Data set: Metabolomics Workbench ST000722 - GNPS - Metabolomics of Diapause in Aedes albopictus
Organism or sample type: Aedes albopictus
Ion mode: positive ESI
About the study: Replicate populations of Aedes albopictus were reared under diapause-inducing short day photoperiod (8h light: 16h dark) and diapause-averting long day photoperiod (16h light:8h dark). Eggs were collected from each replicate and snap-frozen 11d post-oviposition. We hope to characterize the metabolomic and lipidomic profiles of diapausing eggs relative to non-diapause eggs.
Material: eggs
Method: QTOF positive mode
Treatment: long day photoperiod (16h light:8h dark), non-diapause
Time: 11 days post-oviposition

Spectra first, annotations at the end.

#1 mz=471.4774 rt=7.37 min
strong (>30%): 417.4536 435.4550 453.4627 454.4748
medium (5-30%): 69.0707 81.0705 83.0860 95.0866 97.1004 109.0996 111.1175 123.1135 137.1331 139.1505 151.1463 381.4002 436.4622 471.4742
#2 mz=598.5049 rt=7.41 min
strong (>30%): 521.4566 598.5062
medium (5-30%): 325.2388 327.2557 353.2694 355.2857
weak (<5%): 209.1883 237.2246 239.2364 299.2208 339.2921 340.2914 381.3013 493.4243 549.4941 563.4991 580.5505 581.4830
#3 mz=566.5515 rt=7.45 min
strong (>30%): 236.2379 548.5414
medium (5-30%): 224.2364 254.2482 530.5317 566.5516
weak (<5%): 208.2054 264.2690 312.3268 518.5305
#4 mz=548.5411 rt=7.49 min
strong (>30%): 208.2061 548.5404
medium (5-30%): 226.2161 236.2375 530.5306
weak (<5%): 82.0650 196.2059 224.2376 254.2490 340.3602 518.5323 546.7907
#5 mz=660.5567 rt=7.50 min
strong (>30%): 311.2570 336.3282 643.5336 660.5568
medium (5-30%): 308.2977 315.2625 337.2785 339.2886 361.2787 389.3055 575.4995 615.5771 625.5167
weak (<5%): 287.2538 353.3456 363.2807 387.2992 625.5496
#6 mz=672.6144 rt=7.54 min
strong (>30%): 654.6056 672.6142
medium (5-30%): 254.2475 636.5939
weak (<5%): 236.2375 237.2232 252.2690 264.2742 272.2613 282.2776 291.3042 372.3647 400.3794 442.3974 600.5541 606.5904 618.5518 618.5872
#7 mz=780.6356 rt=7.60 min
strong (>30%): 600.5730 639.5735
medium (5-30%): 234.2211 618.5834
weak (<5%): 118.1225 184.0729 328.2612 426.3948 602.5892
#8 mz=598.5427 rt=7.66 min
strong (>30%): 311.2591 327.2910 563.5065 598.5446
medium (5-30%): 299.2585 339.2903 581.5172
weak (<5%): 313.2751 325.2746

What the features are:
1 (471.4774): C30H63O3+; most likely C30H62O3 as [M+H]+. No structure assigned. Class: Fatty Acyls.
Peaks:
m/z 69.0707 C5H9+
m/z 81.0705 C6H9+
m/z 83.0860 C6H11+
m/z 95.0866 C7H11+
m/z 97.1004 C7H13+
m/z 111.1175 C8H15+
m/z 137.1331 C10H17+
m/z 435.4550 C30H59O+
m/z 453.4627 C30H61O2+
m/z 471.4742 precursor
2 (598.5049): Composition C35H68NO6+; not identified further. Class: Glycerolipids.
Peaks:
m/z 239.2364 C16H31O+
m/z 299.2208 C17H31O4+
m/z 325.2388 C19H33O4+
m/z 327.2557 C22H33NO+•
m/z 353.2694 C21H37O4+
m/z 355.2857 C21H39O4+
m/z 381.3013 C23H41O4+
m/z 521.4566 C33H61O4+
m/z 598.5062 precursor
3 (566.5515): C36H72NO3+; most likely C36H71NO3 as [M+H]+. No structure assigned. Class: Sphingolipids.
Peaks:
m/z 224.2364 C15H30N+
m/z 236.2379 C16H30N+
m/z 254.2482 C16H32NO+
m/z 530.5317 C36H68NO+
m/z 548.5414 C36H70NO2+
m/z 566.5516 precursor
4 (548.5411): Composition C36H70NO2+; not identified further. Class: Sphingolipids. Possibly an in-source product of 3.
Peaks:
m/z 196.2059 C13H26N+
m/z 208.2061 C14H26N+
m/z 226.2161 C14H28NO+
m/z 236.2375 C16H30N+
m/z 254.2490 C16H32NO+
m/z 518.5323 C35H68NO+
m/z 530.5306 C36H68NO+
m/z 548.5404 precursor
5 (660.5567): Composition C41H74NO5+; not identified further. Class: Glycerolipids.
Peaks:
m/z 311.2570 C19H35O3+
m/z 336.3282 C22H42NO+
m/z 337.2785 C24H35N+•
m/z 339.2886 C21H39O3+
m/z 361.2787 C26H35N+•
m/z 389.3055 C25H41O3+
m/z 575.4995 C37H67O4+
m/z 625.5167 C41H69O4+
m/z 643.5336 C41H71O5+
m/z 660.5568 precursor
6 (672.6144): Level 4: C40H81NO6 | [M+H]+.
Peaks:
m/z 254.2475 C16H32NO+
m/z 282.2776 C18H36NO+
m/z 636.5939 C40H78NO4+
m/z 654.6056 C40H80NO5+
m/z 672.6142 precursor
7 (780.6356): C46H86NO8+; most likely C46H85NO8 as [M+H]+. No structure assigned.
Peaks:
m/z 234.2211 C16H28N+
m/z 600.5730 C40H74NO2+
m/z 618.5834 C40H76NO3+
m/z 639.5735 C43H75O3+
8 (598.5427): Composition C36H72NO5+; not identified further. Class: Glycerolipids.
Peaks:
m/z 299.2585 C18H35O3+
m/z 311.2591 C19H35O3+
m/z 339.2903 C21H39O3+
m/z 563.5065 C36H67O4+
m/z 581.5172 C36H69O5+
m/z 598.5446 precursor
